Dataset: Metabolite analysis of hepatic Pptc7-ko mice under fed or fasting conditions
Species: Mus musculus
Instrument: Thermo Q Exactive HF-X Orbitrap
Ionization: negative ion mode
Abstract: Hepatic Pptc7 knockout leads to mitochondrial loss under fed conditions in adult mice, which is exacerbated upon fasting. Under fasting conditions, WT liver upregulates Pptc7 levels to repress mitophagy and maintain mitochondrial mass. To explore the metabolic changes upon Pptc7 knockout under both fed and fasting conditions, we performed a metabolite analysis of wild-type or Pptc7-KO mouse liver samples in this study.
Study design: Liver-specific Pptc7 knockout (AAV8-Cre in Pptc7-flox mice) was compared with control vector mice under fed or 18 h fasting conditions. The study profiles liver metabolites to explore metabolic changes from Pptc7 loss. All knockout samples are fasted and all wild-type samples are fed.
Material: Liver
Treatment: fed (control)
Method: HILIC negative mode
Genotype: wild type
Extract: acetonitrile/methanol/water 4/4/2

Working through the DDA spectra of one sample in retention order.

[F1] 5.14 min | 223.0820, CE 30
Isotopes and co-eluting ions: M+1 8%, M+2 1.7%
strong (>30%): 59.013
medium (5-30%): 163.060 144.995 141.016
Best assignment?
The ion is C8H15O7-. Confidence 1.00.
Assigned peaks: 59.013 C2H3O2- | 163.060 C6H11O5-
Structure candidates for C6H12O5 [M+CH3COO]-, most likely first: Rhamnose, CC1OC(O)C(O)C(O)C1O 49% | 1,5-anhydro-glucitol, OCC1OCC(O)C(O)C1O 8% | other 43%

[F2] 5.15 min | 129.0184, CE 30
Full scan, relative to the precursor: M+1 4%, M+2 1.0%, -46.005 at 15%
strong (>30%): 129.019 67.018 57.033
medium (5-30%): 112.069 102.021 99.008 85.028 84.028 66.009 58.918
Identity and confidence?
The ion is C5H5O4-. Confidence 1.00.
Assigned peaks: 57.033 C3H5O- | 67.018 C4H3O- | 85.028 C4H5O2- | 99.008 C4H3O3- | 129.019 C5H5O4- precursor

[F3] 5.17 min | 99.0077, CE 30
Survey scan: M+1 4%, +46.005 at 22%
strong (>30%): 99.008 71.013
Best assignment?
C4H3O3-; most likely C4H4O3 as [M-H]-. No structure assigned. Confidence 0.84.
Assigned peaks: 71.013 C3H3O2- | 99.008 C4H3O3- precursor
Structure candidates for C4H4O3 [M-H]-, most likely first: 2-(hydroxymethylidene)propanedial, O=CC(C=O)=CO 17% | other 83%

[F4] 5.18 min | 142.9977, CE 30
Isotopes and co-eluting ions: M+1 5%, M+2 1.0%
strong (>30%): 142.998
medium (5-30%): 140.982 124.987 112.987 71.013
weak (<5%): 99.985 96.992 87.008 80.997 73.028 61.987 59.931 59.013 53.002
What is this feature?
The ion is C5H3O5-. Confidence 1.00.
Assigned peaks: 53.002 C3HO- | 59.013 C2H3O2- | 71.013 C3H3O2- | 80.997 C4HO2- | 87.008 C3H3O3- | 96.992 C4HO3- | 112.987 C4HO4- | 142.998 C5H3O5- precursor

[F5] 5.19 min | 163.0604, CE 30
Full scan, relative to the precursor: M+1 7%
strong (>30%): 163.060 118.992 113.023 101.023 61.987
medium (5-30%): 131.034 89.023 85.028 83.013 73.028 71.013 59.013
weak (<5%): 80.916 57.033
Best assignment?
The ion is C6H11O5-. Confidence 1.00.
Assigned peaks: 57.033 C3H5O- | 59.013 C2H3O2- | 71.013 C3H3O2- | 73.028 C3H5O2- | 83.013 C4H3O2- | 85.028 C4H5O2- | 89.023 C3H5O3- | 101.023 C4H5O3- | 113.023 C5H5O3- | 131.034 C5H7O4- | 163.060 C6H11O5- precursor

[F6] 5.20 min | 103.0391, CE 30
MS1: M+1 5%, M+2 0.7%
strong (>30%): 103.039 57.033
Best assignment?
The ion is C4H7O3-. Confidence 1.00.
Assigned peaks: 57.033 C3H5O- | 103.039 C4H7O3- precursor

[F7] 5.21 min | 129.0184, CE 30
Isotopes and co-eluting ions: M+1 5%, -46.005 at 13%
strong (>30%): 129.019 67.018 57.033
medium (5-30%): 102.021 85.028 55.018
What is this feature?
The ion is C5H5O4-. Confidence 1.00.
Assigned peaks: 55.018 C3H3O- | 57.033 C3H5O- | 67.018 C4H3O- | 85.028 C4H5O2- | 129.019 C5H5O4- precursor

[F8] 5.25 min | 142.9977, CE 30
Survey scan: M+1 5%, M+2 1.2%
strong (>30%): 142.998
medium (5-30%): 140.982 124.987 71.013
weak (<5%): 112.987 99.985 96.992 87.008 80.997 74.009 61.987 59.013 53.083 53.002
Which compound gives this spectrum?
The ion is C5H3O5-. Confidence 1.00.
Assigned peaks: 53.002 C3HO- | 59.013 C2H3O2- | 71.013 C3H3O2- | 80.997 C4HO2- | 87.008 C3H3O3- | 96.992 C4HO3- | 112.987 C4HO4- | 142.998 C5H3O5- precursor

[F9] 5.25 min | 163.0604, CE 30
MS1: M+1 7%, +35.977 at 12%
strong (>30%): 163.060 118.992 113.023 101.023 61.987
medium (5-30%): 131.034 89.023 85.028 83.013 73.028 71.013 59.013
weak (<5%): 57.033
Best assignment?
The ion is C6H11O5-. Class: Organooxygen compounds. Confidence 1.00.
Assigned peaks: 57.033 C3H5O- | 59.013 C2H3O2- | 71.013 C3H3O2- | 73.028 C3H5O2- | 83.013 C4H3O2- | 85.028 C4H5O2- | 89.023 C3H5O3- | 101.023 C4H5O3- | 113.023 C5H5O3- | 131.034 C5H7O4- | 163.060 C6H11O5- precursor

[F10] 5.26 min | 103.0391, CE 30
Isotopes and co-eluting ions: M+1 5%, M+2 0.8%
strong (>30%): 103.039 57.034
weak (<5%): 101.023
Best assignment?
The ion is C4H7O3-. Confidence 1.00.
Assigned peaks: 57.034 C3H5O- | 103.039 C4H7O3- precursor

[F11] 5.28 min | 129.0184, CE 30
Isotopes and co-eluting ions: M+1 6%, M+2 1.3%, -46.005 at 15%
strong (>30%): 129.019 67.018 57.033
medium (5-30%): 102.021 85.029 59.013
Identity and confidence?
The ion is C5H5O4-. Confidence 1.00.
Assigned peaks: 57.033 C3H5O- | 59.013 C2H3O2- | 67.018 C4H3O- | 85.029 C4H5O2- | 129.019 C5H5O4- precursor

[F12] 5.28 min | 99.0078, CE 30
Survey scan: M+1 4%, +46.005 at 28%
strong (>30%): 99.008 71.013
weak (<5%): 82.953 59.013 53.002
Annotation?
C4H3O3-; most likely C4H4O3 as [M-H]-. No structure assigned. Confidence 0.84.
Assigned peaks: 71.013 C3H3O2- | 99.008 C4H3O3- precursor
Structure candidates for C4H4O3 [M-H]-, most likely first: 2-(hydroxymethylidene)propanedial, O=CC(C=O)=CO 17% | other 83%

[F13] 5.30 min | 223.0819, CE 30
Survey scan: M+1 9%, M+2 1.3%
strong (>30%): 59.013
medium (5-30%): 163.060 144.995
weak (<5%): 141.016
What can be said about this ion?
The ion is C8H15O7-. Confidence 1.00.
Assigned peaks: 59.013 C2H3O2- | 163.060 C6H11O5-
Structure candidates for C6H12O5 [M+CH3COO]-, most likely first: Rhamnose, CC1OC(O)C(O)C(O)C1O 49% | 1,5-anhydro-glucitol, OCC1OCC(O)C(O)C1O 8% | other 43%

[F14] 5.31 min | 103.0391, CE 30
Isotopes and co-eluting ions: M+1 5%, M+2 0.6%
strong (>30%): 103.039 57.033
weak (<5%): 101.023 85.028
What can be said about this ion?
The ion is C4H7O3-. Confidence 1.00.
Assigned peaks: 57.033 C3H5O- | 103.039 C4H7O3- precursor

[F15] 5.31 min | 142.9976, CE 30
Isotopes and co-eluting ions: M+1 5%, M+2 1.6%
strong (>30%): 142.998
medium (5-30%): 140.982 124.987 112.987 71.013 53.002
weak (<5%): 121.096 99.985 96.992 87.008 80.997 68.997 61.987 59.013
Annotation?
The ion is C5H3O5-. Confidence 1.00.
Assigned peaks: 53.002 C3HO- | 59.013 C2H3O2- | 68.997 C3HO2- | 71.013 C3H3O2- | 80.997 C4HO2- | 87.008 C3H3O3- | 96.992 C4HO3- | 112.987 C4HO4- | 142.998 C5H3O5- precursor

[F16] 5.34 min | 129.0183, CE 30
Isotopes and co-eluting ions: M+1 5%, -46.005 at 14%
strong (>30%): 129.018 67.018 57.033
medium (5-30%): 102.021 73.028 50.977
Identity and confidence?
The ion is C5H5O4-. Confidence 1.00.
Assigned peaks: 57.033 C3H5O- | 67.018 C4H3O- | 73.028 C3H5O2- | 129.018 C5H5O4- precursor

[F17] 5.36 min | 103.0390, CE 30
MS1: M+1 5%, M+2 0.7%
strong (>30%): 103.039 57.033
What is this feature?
The ion is C4H7O3-. Confidence 1.00.
Assigned peaks: 57.033 C3H5O- | 103.039 C4H7O3- precursor

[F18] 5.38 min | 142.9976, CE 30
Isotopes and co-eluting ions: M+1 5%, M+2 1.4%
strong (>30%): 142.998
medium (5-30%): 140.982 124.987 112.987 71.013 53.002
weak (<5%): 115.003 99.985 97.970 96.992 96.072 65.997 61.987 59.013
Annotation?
The ion is C5H3O5-. Confidence 1.00.
Assigned peaks: 53.002 C3HO- | 59.013 C2H3O2- | 71.013 C3H3O2- | 96.992 C4HO3- | 112.987 C4HO4- | 115.003 C4H3O4- | 142.998 C5H3O5- precursor

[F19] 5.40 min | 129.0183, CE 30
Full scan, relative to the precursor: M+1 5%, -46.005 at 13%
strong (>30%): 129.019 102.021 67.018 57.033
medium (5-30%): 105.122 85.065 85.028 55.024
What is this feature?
The ion is C5H5O4-. Confidence 1.00.
Assigned peaks: 57.033 C3H5O- | 67.018 C4H3O- | 85.028 C4H5O2- | 129.019 C5H5O4- precursor

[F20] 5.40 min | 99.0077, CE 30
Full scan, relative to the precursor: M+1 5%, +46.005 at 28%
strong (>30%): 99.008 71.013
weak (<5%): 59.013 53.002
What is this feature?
C4H3O3-; most likely C4H4O3 as [M-H]-. No structure assigned. Confidence 0.84.
Assigned peaks: 71.013 C3H3O2- | 99.008 C4H3O3- precursor
Structure candidates for C4H4O3 [M-H]-, most likely first: 2-(hydroxymethylidene)propanedial, O=CC(C=O)=CO 17% | other 83%

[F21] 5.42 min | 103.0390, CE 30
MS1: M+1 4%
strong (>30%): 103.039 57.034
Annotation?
The ion is C4H7O3-. Confidence 1.00.
Assigned peaks: 57.034 C3H5O- | 103.039 C4H7O3- precursor

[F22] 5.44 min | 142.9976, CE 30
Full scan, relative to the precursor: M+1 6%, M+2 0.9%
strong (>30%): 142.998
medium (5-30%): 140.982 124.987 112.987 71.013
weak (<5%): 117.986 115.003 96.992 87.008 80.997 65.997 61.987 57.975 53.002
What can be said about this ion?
The ion is C5H3O5-. Confidence 1.00.
Assigned peaks: 53.002 C3HO- | 71.013 C3H3O2- | 80.997 C4HO2- | 87.008 C3H3O3- | 96.992 C4HO3- | 112.987 C4HO4- | 115.003 C4H3O4- | 142.998 C5H3O5- precursor

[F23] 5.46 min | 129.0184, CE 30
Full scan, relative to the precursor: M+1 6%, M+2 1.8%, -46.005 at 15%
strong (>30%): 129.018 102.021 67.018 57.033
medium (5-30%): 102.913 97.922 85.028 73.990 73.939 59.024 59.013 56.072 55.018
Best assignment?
The ion is C5H5O4-. Confidence 1.00.
Assigned peaks: 55.018 C3H3O- | 57.033 C3H5O- | 59.013 C2H3O2- | 67.018 C4H3O- | 85.028 C4H5O2- | 129.018 C5H5O4- precursor

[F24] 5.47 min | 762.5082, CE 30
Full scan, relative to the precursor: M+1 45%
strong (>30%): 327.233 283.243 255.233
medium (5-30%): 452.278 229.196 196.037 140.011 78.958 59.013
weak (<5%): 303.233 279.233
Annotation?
Fragments are those of a phosphatidylethanolamine. Mass fits PE 16:0_22:6, C43H74NO8P, as [M-H]-.
Assigned peaks: 59.013 C2H3O2- | 78.958 O3P- | 140.011 C2H7NO4P- | 229.196 C17H25- | 255.233 C16H31O2- | 283.243 C21H31- | 303.233 C20H31O2- | 327.233 C22H31O2-

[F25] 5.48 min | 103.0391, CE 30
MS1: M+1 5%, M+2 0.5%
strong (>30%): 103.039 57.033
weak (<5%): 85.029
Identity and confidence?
The ion is C4H7O3-. Confidence 1.00.
Assigned peaks: 57.033 C3H5O- | 103.039 C4H7O3- precursor

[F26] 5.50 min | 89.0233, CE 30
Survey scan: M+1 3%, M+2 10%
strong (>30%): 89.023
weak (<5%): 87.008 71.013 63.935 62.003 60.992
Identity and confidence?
Formula only (level 4): C3H6O3, [M-H]-.
Assigned peaks: 60.992 CHO3- | 71.013 C3H3O2- | 89.023 C3H5O3- precursor

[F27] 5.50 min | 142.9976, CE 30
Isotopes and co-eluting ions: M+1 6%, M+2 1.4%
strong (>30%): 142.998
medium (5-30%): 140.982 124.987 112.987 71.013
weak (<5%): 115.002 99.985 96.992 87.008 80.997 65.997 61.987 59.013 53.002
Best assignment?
The ion is C5H3O5-. Confidence 1.00.
Assigned peaks: 53.002 C3HO- | 59.013 C2H3O2- | 71.013 C3H3O2- | 80.997 C4HO2- | 87.008 C3H3O3- | 96.992 C4HO3- | 112.987 C4HO4- | 115.002 C4H3O4- | 142.998 C5H3O5- precursor

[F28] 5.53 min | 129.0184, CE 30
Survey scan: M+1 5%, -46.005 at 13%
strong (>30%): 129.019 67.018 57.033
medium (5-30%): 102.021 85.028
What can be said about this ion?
The ion is C5H5O4-. Confidence 1.00.
Assigned peaks: 57.033 C3H5O- | 67.018 C4H3O- | 85.028 C4H5O2- | 129.019 C5H5O4- precursor

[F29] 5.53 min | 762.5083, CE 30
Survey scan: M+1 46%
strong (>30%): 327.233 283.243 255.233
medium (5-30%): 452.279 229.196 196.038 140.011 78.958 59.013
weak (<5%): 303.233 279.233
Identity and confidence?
Level 3: PE 16:0_22:6 | C43H74NO8P | [M-H]-.
Assigned peaks: 59.013 C2H3O2- | 78.958 O3P- | 140.011 C2H7NO4P- | 229.196 C17H25- | 255.233 C16H31O2- | 283.243 C21H31- | 303.233 C20H31O2- | 327.233 C22H31O2- | 452.279 C28H38NO4-

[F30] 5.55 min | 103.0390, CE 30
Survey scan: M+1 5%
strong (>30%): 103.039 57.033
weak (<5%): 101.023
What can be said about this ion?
The ion is C4H7O3-. Confidence 1.00.
Assigned peaks: 57.033 C3H5O- | 103.039 C4H7O3- precursor

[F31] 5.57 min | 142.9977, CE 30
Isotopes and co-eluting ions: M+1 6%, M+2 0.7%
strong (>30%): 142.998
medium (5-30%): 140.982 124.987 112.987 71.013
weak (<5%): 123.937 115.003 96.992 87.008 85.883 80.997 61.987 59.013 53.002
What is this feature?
The ion is C5H3O5-. Confidence 1.00.
Assigned peaks: 53.002 C3HO- | 59.013 C2H3O2- | 71.013 C3H3O2- | 80.997 C4HO2- | 87.008 C3H3O3- | 96.992 C4HO3- | 112.987 C4HO4- | 115.003 C4H3O4- | 142.998 C5H3O5- precursor

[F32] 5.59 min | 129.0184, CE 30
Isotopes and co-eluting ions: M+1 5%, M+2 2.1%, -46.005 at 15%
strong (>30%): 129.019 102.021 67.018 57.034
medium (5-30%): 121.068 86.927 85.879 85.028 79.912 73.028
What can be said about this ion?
The ion is C5H5O4-. Confidence 1.00.
Assigned peaks: 57.034 C3H5O- | 67.018 C4H3O- | 73.028 C3H5O2- | 85.028 C4H5O2- | 129.019 C5H5O4- precursor

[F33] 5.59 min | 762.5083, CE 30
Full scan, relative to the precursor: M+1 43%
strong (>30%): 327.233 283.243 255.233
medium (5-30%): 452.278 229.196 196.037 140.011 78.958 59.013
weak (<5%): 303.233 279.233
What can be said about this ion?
Head-group and chain ions give phosphatidylethanolamine: PE 16:0_22:6, C43H74NO8P, [M-H]-.
Assigned peaks: 59.013 C2H3O2- | 78.958 O3P- | 140.011 C2H7NO4P- | 229.196 C17H25- | 255.233 C16H31O2- | 283.243 C21H31- | 303.233 C20H31O2- | 327.233 C22H31O2-
